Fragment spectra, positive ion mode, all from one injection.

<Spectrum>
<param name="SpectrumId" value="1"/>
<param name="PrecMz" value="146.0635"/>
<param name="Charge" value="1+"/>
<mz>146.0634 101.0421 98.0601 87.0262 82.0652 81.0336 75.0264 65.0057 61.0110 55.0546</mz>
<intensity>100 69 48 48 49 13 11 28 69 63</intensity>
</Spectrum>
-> Ion formula C6H12NOS+; adduct and structure open. Confidence 1.00. Observed at 14 s. Energy setting: 30.

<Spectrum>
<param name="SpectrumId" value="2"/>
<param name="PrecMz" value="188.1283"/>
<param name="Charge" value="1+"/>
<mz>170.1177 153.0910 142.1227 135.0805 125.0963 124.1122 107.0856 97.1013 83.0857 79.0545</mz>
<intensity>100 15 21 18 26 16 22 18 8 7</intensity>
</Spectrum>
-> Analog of Azelaic acid (O=C(O)CCCCCCCC(=O)O); mass difference -0.9840, +HN -O. So [M+H]+ of C9H17NO3. The link is tentative. Observed at 12 s. Energy setting: 30.

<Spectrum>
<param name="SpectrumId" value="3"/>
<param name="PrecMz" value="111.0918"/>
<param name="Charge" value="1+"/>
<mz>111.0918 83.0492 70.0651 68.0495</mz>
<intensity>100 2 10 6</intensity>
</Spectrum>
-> Ion formula C6H11N2+; adduct and structure open. Confidence 0.99. Observed at 10 s. Energy setting: 30.

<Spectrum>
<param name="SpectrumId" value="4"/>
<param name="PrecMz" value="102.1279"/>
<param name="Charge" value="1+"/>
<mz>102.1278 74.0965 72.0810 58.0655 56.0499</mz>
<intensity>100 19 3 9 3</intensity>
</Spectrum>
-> C6H16N+; most likely C6H15N as [M+H]+. No structure assigned. Class: Organonitrogen compounds. Confidence 0.92. Observed at 11 s. Energy setting: 30.
Chance of each structure for C6H15N [M+H]+: 0.45 Triethylamine, CCN(CC)CC; 0.55 something else

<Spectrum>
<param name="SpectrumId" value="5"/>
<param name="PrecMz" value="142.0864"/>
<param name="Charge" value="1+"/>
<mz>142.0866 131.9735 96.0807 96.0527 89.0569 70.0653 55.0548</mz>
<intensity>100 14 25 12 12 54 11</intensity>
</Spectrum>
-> Ion formula C7H12NO2+; adduct and structure open. Confidence 1.00. Observed at 11 s. Energy setting: 30.

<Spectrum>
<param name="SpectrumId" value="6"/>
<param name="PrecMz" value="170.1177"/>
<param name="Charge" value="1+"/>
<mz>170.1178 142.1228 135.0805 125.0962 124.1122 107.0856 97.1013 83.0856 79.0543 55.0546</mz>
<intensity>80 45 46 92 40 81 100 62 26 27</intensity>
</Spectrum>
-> Ion formula C9H16NO2+; adduct and structure open. Confidence 1.00. Observed at 11 s. Energy setting: 30.

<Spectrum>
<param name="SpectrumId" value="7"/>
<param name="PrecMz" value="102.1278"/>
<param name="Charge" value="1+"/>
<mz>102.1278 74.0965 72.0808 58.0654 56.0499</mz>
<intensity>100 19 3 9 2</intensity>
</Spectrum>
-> C6H16N+; most likely C6H15N as [M+H]+. No structure assigned. Confidence 0.92. Observed at 14 s. Energy setting: 30.
Chance of each structure for C6H15N [M+H]+: 0.45 Triethylamine, CCN(CC)CC; 0.55 something else

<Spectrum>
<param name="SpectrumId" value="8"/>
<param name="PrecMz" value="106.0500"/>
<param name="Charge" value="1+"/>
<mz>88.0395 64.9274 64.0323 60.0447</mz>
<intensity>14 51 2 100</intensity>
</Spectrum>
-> C3H8NO3+; most likely C3H7NO3 as [M+H]+. No structure assigned. Class: Carboxylic acids and derivatives. Confidence 0.98. Observed at 12 s. Energy setting: 30.
Chance of each structure for C3H7NO3 [M+H]+: 0.41 SERINE, NC(CO)C(=O)O; 0.59 something else

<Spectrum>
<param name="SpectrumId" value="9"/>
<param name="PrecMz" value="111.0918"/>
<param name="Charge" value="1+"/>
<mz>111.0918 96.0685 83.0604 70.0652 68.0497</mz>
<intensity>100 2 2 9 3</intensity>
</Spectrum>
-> Ion formula C6H11N2+; adduct and structure open. Confidence 1.00. Observed at 14 s. Energy setting: 30.

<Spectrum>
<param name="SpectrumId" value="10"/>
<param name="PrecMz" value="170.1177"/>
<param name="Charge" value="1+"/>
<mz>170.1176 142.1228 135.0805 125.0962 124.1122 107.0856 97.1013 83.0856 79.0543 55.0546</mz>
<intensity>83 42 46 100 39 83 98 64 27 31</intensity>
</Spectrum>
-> Ion formula C9H16NO2+; adduct and structure open. Confidence 1.00. Observed at 14 s. Energy setting: 30.

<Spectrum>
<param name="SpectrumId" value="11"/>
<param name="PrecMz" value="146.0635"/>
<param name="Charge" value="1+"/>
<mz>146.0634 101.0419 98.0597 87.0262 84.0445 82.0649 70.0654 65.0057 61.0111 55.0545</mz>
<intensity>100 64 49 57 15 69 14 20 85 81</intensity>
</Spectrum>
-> Ion formula C6H12NOS+; adduct and structure open. Confidence 1.00. Observed at 11 s. Energy setting: 30.

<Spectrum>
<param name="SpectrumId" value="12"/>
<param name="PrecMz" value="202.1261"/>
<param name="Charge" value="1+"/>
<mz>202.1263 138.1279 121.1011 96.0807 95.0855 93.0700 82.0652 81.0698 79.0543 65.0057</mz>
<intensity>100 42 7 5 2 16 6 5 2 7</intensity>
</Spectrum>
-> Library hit: 9-methanesulfinylnonanenitrile; C10H19NOS; [M+H]+; CS(=O)CCCCCCCCC#N. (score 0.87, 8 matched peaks). Observed at 13 s. Energy setting: 30.

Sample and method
Organism or sample type: Arabidopsis thaliana
Mass spectrometer: Thermo Q Exactive HF hybrid Orbitrap
Method: HILIC amide, positive mode
Material: plant tissue
Study: Arabidopsis Nit1 knockout metabolomics
Repository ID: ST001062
